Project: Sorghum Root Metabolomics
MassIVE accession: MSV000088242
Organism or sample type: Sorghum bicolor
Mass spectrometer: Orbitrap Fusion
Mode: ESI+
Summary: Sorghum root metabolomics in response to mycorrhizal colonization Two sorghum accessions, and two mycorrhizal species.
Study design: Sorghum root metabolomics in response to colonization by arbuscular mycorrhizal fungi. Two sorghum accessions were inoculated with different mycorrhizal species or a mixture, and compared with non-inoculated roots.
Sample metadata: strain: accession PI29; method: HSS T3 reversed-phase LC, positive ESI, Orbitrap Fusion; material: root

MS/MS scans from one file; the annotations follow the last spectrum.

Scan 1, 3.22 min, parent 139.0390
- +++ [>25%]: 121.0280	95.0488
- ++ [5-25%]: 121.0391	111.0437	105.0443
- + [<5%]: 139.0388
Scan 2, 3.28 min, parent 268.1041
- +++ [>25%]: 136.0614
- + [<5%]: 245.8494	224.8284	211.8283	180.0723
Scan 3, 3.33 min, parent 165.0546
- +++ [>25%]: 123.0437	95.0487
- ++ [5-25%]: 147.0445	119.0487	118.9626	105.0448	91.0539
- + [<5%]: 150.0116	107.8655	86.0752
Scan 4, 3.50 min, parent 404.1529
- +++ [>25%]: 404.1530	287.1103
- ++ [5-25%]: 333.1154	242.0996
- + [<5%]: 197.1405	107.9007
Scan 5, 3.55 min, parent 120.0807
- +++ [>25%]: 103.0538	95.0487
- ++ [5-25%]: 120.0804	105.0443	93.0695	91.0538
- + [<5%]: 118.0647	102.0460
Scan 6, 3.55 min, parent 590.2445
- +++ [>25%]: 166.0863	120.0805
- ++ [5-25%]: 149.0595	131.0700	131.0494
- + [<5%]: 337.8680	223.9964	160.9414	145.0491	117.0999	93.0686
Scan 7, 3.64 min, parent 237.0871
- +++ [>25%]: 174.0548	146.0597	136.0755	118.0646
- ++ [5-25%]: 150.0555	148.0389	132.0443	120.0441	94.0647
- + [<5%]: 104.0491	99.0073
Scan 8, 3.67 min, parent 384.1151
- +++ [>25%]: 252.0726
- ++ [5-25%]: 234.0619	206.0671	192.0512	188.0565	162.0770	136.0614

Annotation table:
1 (139.0390): The ion is C7H7O3+. Likely class: Benzene and substituted derivatives. (p = 1.00).
Peak assignments: 139.0388 C7H7O3+ (precursor) | 121.0280 C7H5O2+ (loss of H2O) | 111.0437 C6H7O2+ (loss of CO) | 95.0488 C6H7O+ (loss of CO2)
2 (268.1041): The ion is C10H14N5O4+. (p = 0.98).
Possible structures for C10H13N5O4 [M+H]+ (probability): 2-(hydroxymethyl)-5-(2-imino-1H-purin-9-yl)oxolane-3,4-diol, N=c1nc2c(c[nH]1)ncn2C1OC(CO)C(O)C1O (0.12) | Adenosine, Nc1ncnc2c1ncn2C1OC(CO)C(O)C1O (0.07) | 2-(6-aminopurin-9-yl)oxane-3,4,5-triol, Nc1ncnc2c1ncn2C1OCC(O)C(O)C1O (0.05) | not listed (0.76)
Peak assignments: 136.0614 C5H6N5+ (loss of C5H8O4)
3 (165.0546): The ion is C9H9O3+. (p = 1.00).
Peak assignments: 147.0445 C9H7O2+ (loss of H2O) | 123.0437 C7H7O2+ (loss of C2H2O) | 119.0487 C8H7O+ (loss of CH2O2) | 95.0487 C6H7O+ (loss of C3H2O2) | 91.0539 C7H7+ (loss of C2H2O3)
4 (404.1529): Likely formula C15H27NO10 ([M+Na]+, ion C15H27NNaO10+). (p = 0.93).
Possible structures for C15H27NO10 [M+Na]+ (probability): CC(C)(COC1OC(CO)C(O)C(O)C1O)C(O)C(=O)NCCC(=O)O (0.19) | not listed (0.81)
Peak assignments: 404.1530 C15H27NNaO10+ (precursor) | 333.1154 C12H22NaO9+ (loss of C3H5NO) | 287.1103 C11H20NaO7+ (loss of C4H7NO3) | 242.0996 C9H17NNaO5+ (loss of C6H10O5)
5 (120.0807): The ion is C8H10N+. (p = 1.00).
Peak assignments: 120.0804 C8H10N+ (precursor) | 103.0538 C8H7+ (loss of NH3) | 93.0695 C7H9+ (loss of HCN) | 91.0538 C7H7+ (loss of CH3N)
6 (590.2445): The ion is C26H40NO14+.
Peak assignments: 166.0863 C9H12NO2+ | 149.0595 C9H9O2+ | 131.0700 C6H11O3+ | 131.0494 C9H7O+ | 120.0805 C8H10N+
7 (237.0871): [M+H]+ of C11H12N2O4. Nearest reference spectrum Formylkynurenine, NC(CC(=O)c1ccccc1NC=O)C(=O)O; the fit is partial, so an isomer is as likely.
Peak assignments: 174.0548 C10H8NO2+ (loss of CH5NO2) | 150.0555 C8H8NO2+ (loss of C3H5NO2) | 148.0389 C8H6NO2+ (loss of C3H7NO2) | 146.0597 C9H8NO+ (loss of C2H5NO3) | 136.0755 C8H10NO+ (loss of C3H3NO3) | 132.0443 C8H6NO+ (loss of C3H7NO3) | 120.0441 C7H6NO+ (loss of C4H7NO3) | 118.0646 C8H8N+ (loss of C3H5NO4) | 104.0491 C7H6N+ (loss of C4H7NO4) | 99.0073 C4H3O3+ (loss of C7H10N2O) | 94.0647 C6H8N+ (loss of C5H5NO4)
8 (384.1151): S-N6-succinyladenosine, C14H17N5O8, [M+H]+, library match (level 2). SMILES O=C(O)CC(Nc1ncnc2c1ncn2C1OC(CO)C(O)C1O)C(=O)O A positional isomer or stereoisomer could give the same spectrum.
Peak assignments: 252.0726 C9H10N5O4+ from *n1cnc2c(NC(CC(=O)O)C(=O)O)ncnc21 | 234.0619 C9H8N5O3+ (loss of C5H10O5) | 206.0671 C8H8N5O2+ (loss of C6H10O6) | 192.0512 C7H6N5O2+ (loss of C7H12O6) | 188.0565 C8H6N5O+ (loss of C6H12O7) | 162.0770 C7H8N5+ | 136.0614 C5H6N5+ protonated adenine
